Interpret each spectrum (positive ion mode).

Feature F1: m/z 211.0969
1. 77.037; 0.049
2. 84.961; 0.096
3. 95.973; 0.080
4. 97.064; 0.057 (C6H9O+)
5. 99.002; 0.049
6. 105.012; 0.092
7. 105.035; 0.415
8. 105.067; 0.076
9. 105.934; 0.049
10. 106.035; 0.115
11. 118.940; 0.074
12. 126.999; 0.082
13. 136.954; 0.053
14. 138.917; 0.072
15. 145.927; 0.053
16. 149.061; 1.000 (C9H9O2+ (loss of C2H6O2))
17. 172.990; 0.098
18. 175.029; 0.055
Result: Likely formula C11H14O4 ([M+H]+, ion C11H15O4+). Class: Benzene and substituted derivatives. Elutes at 1.8 min.
Chance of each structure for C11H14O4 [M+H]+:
2-(2-Hydroxyethoxy)ethyl benzoate, O=C(OCCOCCO)c1ccccc1 38%
2-(methoxymethoxy)ethyl benzoate, COCOCCOC(=O)c1ccccc1 23%
other 39%

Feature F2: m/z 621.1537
1. 108.044; 0.052 (C6H6NO+)
2. 154.063; 0.036
3. 156.011; 0.268 (C6H6NO2S+)
4. 156.078; 0.516 (C6H10N3O2+)
5. 173.060; 0.035
6. 218.023; 0.100
7. 245.102; 0.069
8. 289.944; 0.045
9. 311.082; 1.000
10. 312.083; 0.150
11. 313.082; 0.058
12. 540.012; 0.043
Result: Ion formula C24H29N8O8S2+; adduct and structure open. Class: Benzene and substituted derivatives. Elutes at 3.2 min.

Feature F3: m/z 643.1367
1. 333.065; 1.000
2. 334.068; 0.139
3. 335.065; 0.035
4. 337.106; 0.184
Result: Ion formula C24H28N8NaO8S2+; adduct and structure open. Elutes at 3.2 min.

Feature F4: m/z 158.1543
1. 83.047; 0.033
2. 95.086; 0.029 (C7H11+ (loss of C2H9NO))
3. 97.968; 0.033
4. 102.092; 0.271 (C5H12NO+ (loss of C4H8))
5. 131.002; 0.030
6. 133.969; 0.033
7. 139.027; 0.043
8. 139.901; 0.025
9. 141.959; 0.028
10. 158.154; 1.000 (C9H20NO+ precursor)
Result: Likely formula C9H19NO ([M+H]+, ion C9H20NO+). Elutes at 3.8 min.

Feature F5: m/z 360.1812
1. 84.961; 0.083
2. 96.052; 0.071
3. 105.033; 0.279 (C7H5O+)
4. 115.056; 0.073
5. 129.022; 0.073
6. 142.960; 0.071
7. 148.943; 0.071
8. 148.962; 0.073
9. 163.075; 1.000 (C10H11O2+)
10. 164.076; 0.125
11. 167.078; 0.075
12. 205.999; 0.112
13. 220.971; 0.081
14. 228.016; 0.077
15. 232.152; 0.081
16. 285.977; 0.091
17. 294.963; 0.081
18. 310.894; 0.081
Result: Ion formula C20H26NO5+; adduct and structure open. Elutes at 4.3 min.

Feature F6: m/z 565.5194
1. 83.084; 0.315
2. 85.101; 0.172 (C6H13+)
3. 93.071; 0.120 (C7H9+)
4. 95.086; 0.193 (C7H11+)
5. 97.064; 0.105 (C6H9O+)
6. 97.100; 0.190 (C7H13+)
7. 107.085; 0.099 (C8H11+)
8. 109.102; 0.204 (C8H13+)
9. 111.115; 0.139
10. 121.099; 0.092
11. 135.117; 0.201 (C10H15+)
12. 149.132; 0.092 (C11H17+)
13. 247.245; 0.370
14. 265.252; 1.000 (C18H33O+)
15. 266.257; 0.221
16. 283.263; 0.166 (C18H35O2+)
17. 310.312; 0.118
18. 529.499; 0.219 (C36H65O2+ (loss of 2 H2O))
Result: Ion formula C36H69O4+; adduct and structure open. Class: Fatty Acyls. Elutes at 9.8 min.

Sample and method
MS platform: maXis
Sample: run type: blank
Title: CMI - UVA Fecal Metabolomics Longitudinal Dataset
Tags: CMI, GNPS, Fecal, Metabolomics
